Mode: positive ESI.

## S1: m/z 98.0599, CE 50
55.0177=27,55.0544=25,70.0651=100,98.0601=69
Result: Ion formula C5H8NO+; adduct and structure open. tR 990 s.
Peak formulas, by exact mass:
  55.0177 C3H3O+ (loss of C2H5N)
  55.0544 C4H7+ (loss of HNCO)
  70.0651 C4H8N+ (loss of CO)
  98.0601 C5H8NO+ (precursor)

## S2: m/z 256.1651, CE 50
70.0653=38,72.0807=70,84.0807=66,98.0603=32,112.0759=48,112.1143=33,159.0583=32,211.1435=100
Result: Best ion formula, uncertain: C12H22N3O3+. tR 993 s.
Peak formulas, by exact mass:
  70.0653 C4H8N+
  72.0807 C4H10N+
  84.0807 C5H10N+
  98.0603 C5H8NO+
  112.0759 C6H10NO+
  211.1435 C11H19N2O2+ (loss of CH3NO)

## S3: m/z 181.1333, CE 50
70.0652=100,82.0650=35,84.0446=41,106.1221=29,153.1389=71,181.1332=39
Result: Ion formula C10H17N2O+; adduct and structure open. tR 993 s.
Peak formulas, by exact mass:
  70.0652 C4H8N+
  82.0650 C5H8N+ (loss of C5H9NO)
  84.0446 C4H6NO+ (loss of C6H11N)
  153.1389 C9H17N2+ (loss of CO)
  181.1332 C10H17N2O+ (precursor)

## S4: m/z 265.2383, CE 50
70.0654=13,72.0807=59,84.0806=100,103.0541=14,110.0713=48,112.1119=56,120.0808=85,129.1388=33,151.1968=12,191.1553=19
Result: C15H29N4+; most likely C15H28N4 as [M+H]+. No structure assigned. Class: Pyridines and derivatives. tR 995 s.
Peak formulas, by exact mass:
  70.0654 C4H8N+
  72.0807 C4H10N+
  84.0806 C5H10N+
  103.0541 C8H7+
  110.0713 C5H8N3+
  112.1119 C7H14N+
  120.0808 C8H10N+
  129.1388 C7H17N2+
Chance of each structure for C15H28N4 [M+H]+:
  NCCCNCCCCNCCCc1cccnc1 (in silico): 0.19
  NCCCNCCCCNCc1ccc(CN)cc1: 0.03
  none of these: 0.78

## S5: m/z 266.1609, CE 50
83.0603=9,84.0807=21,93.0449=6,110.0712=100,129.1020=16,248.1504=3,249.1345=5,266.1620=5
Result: Ion formula C12H20N5O2+; adduct and structure open. Class: Carboxylic acids and derivatives. tR 996 s.
Peak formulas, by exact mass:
  83.0603 C4H7N2+
  84.0807 C5H10N+
  93.0449 C5H5N2+
  110.0712 C5H8N3+
  129.1020 C6H13N2O+
  249.1345 C12H17N4O2+ (loss of NH3)
  266.1620 C12H20N5O2+ (precursor)

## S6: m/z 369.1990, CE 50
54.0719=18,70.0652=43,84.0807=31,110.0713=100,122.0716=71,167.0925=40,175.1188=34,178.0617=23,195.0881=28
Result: Ion formula C14H25N8O4+; adduct and structure open. Class: Polypeptides. tR 996 s.
Peak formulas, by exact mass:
  70.0652 C4H8N+
  84.0807 C5H10N+
  110.0713 C5H8N3+
  122.0716 C6H8N3+
  167.0925 C7H11N4O+
  175.1188 C6H15N4O2+
  178.0617 C8H8N3O2+
  195.0881 C8H11N4O2+

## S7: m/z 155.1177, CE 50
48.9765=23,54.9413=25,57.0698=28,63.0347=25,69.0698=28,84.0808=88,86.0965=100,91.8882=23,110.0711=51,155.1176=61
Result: Ion formula C8H15N2O+; adduct and structure open. tR 996 s.
Peak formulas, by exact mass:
  57.0698 C4H9+ (loss of C4H6N2O)
  69.0698 C5H9+ (loss of C3H6N2O)
  84.0808 C5H10N+ (loss of C3H5NO)
  86.0965 C5H12N+ (loss of C3H3NO)
  155.1176 C8H15N2O+ (precursor)

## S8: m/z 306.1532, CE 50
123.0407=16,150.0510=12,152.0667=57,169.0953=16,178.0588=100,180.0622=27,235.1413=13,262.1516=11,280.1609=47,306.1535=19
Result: C12H21N5NaO3+; most likely C12H21N5O3 as [M+Na]+. No structure assigned. Class: Carboxylic acids and derivatives. tR 1017 s.
Peak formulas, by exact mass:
  123.0407 C5H8NaO2+
  169.0953 C6H14N2NaO2+
  178.0588 C6H9N3NaO2+
  235.1413 C11H20N2NaO2+ (loss of CHN3O)
  306.1535 C12H21N5NaO3+ (precursor)
Chance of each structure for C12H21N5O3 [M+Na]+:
  lysylhistidine, NCCCCC(N)C(=O)NC(Cc1cnc[nH]1)C(=O)O: 0.28
  Histidinyl-Lysine, NCCCCC(NC(=O)C(N)Cc1c[nH]cn1)C(=O)O: 0.06
  none of these: 0.66

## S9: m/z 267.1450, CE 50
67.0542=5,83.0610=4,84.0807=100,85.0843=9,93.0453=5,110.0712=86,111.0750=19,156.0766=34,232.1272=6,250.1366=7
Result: C12H19N4O3+; most likely C12H18N4O3 as [M+H]+. No structure assigned. Class: Carboxylic acids and derivatives. tR 1021 s.
Peak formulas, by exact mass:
  67.0542 C5H7+
  83.0610 C4H7N2+
  84.0807 C5H10N+
  93.0453 C5H5N2+
  110.0712 C5H8N3+
  156.0766 C6H10N3O2+
Chance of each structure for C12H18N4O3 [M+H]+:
  O=C(O)C(Cc1cnc[nH]1)NC(=O)C1CCCCN1 (in silico): 0.19
  none of these: 0.81

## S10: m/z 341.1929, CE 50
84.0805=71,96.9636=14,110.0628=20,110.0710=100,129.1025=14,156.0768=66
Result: C14H25N6O4+; most likely C14H24N6O4 as [M+H]+. No structure assigned. Class: Polypeptides. tR 1028 s.
Peak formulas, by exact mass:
  84.0805 C5H10N+
  110.0710 C5H8N3+
  129.1025 C6H13N2O+
  156.0768 C6H10N3O2+

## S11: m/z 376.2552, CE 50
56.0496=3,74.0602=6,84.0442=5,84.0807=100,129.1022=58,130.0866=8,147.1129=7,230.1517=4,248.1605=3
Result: C16H34N5O5+; most likely C16H33N5O5 as [M+H]+. No structure assigned. Class: Polypeptides. tR 1046 s.
Peak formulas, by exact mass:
  74.0602 C3H8NO+
  84.0442 C4H6NO+
  84.0807 C5H10N+
  129.1022 C6H13N2O+
  130.0866 C6H12NO2+
  147.1129 C6H15N2O2+
Chance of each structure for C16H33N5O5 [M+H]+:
  lysylthreonyllysine, CC(O)C(NC(=O)C(N)CCCCN)C(=O)NC(CCCCN)C(=O)O: 0.21
  threonyllysyllysine, CC(O)C(N)C(=O)NC(CCCCN)C(=O)NC(CCCCN)C(=O)O: 0.06
  none of these: 0.73

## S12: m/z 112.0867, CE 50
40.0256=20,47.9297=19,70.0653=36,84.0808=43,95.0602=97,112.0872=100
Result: C5H10N3+; most likely C5H9N3 as [M+H]+. No structure assigned. tR 1126 s.
Peak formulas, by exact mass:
  70.0653 C4H8N+ (loss of CH2N2)
  95.0602 C5H7N2+ (loss of NH3)
  112.0872 C5H10N3+ (precursor)
Chance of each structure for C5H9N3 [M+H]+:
  Betazole, NCCc1ccn[nH]1: 0.34
  none of these: 0.66

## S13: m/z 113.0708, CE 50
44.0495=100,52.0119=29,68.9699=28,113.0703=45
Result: Ion formula C5H9N2O+; adduct and structure open. tR 1126 s.
Peak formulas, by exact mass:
  44.0495 C2H6N+ (loss of C3H3NO)
  113.0703 C5H9N2O+ (precursor)

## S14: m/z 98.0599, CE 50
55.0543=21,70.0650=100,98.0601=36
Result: Ion formula C5H8NO+; adduct and structure open. tR 1151 s.
Peak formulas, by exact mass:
  55.0543 C4H7+ (loss of HNCO)
  70.0650 C4H8N+ (loss of CO)
  98.0601 C5H8NO+ (precursor)
Chance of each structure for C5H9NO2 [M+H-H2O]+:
  Proline, O=C(O)C1CCCN1: 0.18
  none of these: 0.82

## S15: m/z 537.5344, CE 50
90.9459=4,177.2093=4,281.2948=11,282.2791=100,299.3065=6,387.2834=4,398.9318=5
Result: C34H69N2O2+; most likely C34H68N2O2 as [M+H]+. No structure assigned. Class: Fatty Acyls. tR 1154 s.
Peak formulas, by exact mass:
  281.2948 C18H37N2+
  282.2791 C18H36NO+
Chance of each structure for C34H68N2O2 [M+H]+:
  N-[2-(hexadecanoylamino)ethyl]hexadecanamide, CCCCCCCCCCCCCCCC(=O)NCCNC(=O)CCCCCCCCCCCCCCC: 0.55
  2-hexyl-N-[2-(2-hexyldecanoylamino)ethyl]decanamide, CCCCCCCCC(CCCCCC)C(=O)NCCNC(=O)C(CCCCCC)CCCCCCCC: 0.04
  none of these: 0.41

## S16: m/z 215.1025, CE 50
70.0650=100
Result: C9H15N2O4+; most likely C9H14N2O4 as [M+H]+. No structure assigned. Class: Carboxylic acids and derivatives. tR 1171 s.
Peak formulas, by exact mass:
  70.0650 C4H8N+

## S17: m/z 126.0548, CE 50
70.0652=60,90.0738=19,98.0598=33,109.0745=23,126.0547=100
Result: Ion formula C6H8NO2+; adduct and structure open. tR 1187 s.
Peak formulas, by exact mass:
  70.0652 C4H8N+ (loss of C2O2)
  98.0598 C5H8NO+ (loss of CO)
  126.0547 C6H8NO2+ (precursor)

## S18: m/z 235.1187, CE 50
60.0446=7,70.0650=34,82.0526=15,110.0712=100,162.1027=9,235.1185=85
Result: Ion formula C11H15N4O2+; adduct and structure open. Class: Carboxylic acids and derivatives. tR 1190 s.
Peak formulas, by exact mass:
  60.0446 C2H6NO+
  70.0650 C4H8N+
  110.0712 C5H8N3+
  162.1027 C9H12N3+ (loss of C2H3NO2)
  235.1185 C11H15N4O2+ (precursor)

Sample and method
Source: Escherichia coli
Acquired on: Thermo Orbitrap Exploris 240
Time: 4 h
Dose: 4x MIC
Strain: clinical isolate
Material: culture supernatant
Dataset: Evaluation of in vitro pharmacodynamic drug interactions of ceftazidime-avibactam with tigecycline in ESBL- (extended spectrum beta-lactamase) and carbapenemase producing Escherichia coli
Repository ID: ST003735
